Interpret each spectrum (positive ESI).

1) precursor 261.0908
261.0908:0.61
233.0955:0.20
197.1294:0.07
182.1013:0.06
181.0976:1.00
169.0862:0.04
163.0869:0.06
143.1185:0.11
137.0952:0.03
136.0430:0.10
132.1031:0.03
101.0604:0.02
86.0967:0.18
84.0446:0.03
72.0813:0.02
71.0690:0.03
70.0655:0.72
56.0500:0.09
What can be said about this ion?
Likely formula C10H16N2O4S ([M+H]+, ion C10H17N2O4S+). Likely class: Carboxylic acids and derivatives. Confidence 0.89. Observed at 0.6 min.
Fragment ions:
  261.0908 = C10H17N2O4S+ (precursor)
  233.0955 = C9H17N2O3S+ (CO lost)
  197.1294 = C10H17N2O2+ (O2S lost)
  181.0976 = C9H13N2O2+ (CH4O2S lost)
  169.0862 = C9H13O3+ (CH4N2OS lost)
  163.0869 = C9H11N2O+ (CH6O3S lost)
  143.1185 = C7H15N2O+
  136.0430 = C4H10NO2S+
  86.0967 = C5H12N+
  70.0655 = C4H8N+
  56.0500 = C3H6N+
Possible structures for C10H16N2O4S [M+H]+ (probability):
  CS(=O)(=O)CCC1NC(=O)C2CCCN2C1=O (in silico) (20%)
  not listed (80%)

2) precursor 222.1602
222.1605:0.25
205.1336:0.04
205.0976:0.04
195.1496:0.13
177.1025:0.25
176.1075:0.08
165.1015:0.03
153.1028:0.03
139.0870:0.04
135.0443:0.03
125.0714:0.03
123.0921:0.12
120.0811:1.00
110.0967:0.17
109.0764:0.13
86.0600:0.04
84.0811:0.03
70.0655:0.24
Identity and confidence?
Ion formula C12H20N3O+; adduct and structure open. Confidence 0.90. Observed at 0.6 min.
Fragment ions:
  222.1605 = C12H20N3O+ (precursor)
  205.1336 = C12H17N2O+ (NH3 lost)
  195.1496 = C11H19N2O+ (HCN lost)
  177.1025 = C10H13N2O+ (C2H7N lost)
  176.1075 = C11H14NO+ (CH6N2 lost)
  123.0921 = C7H11N2+ (C5H9NO lost)
  120.0811 = C8H10N+
  110.0967 = C7H12N+
  109.0764 = C6H9N2+
  70.0655 = C4H8N+

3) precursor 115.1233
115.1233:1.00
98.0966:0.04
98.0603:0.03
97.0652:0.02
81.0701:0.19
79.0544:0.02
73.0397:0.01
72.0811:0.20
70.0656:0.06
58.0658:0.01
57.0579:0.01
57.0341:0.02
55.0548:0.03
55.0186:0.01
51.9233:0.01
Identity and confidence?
Likely formula C6H14N2 ([M+H]+, ion C6H15N2+). Confidence 0.98. Observed at 0.7 min.
Fragment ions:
  115.1233 = C6H15N2+ (precursor)
  98.0966 = C6H12N+ (NH3 lost)
  72.0811 = C4H10N+ (C2H5N lost)
  70.0656 = C4H8N+ (C2H7N lost)
  58.0658 = C3H8N+ (C3H7N lost)
  55.0548 = C4H7+ (C2H8N2 lost)
Possible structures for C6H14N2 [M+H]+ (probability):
  1,2-Cyclohexanediamine, NC1CCCCC1N (44%)
  cyclohexane-1,4-diamine, NC1CCC(N)CC1 (3%)
  not listed (53%)

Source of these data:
Sample origin: Homo sapiens
MS platform: Q Exactive
Preparation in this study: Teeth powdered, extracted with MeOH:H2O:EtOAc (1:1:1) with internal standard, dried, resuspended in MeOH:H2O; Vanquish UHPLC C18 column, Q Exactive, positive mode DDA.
Material: tooth crown (enamel and dentin)
Method: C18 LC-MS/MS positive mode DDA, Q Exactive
Treatment: hydrogen peroxide bleaching
Title: phase 3 300 human teeth samples
MassIVE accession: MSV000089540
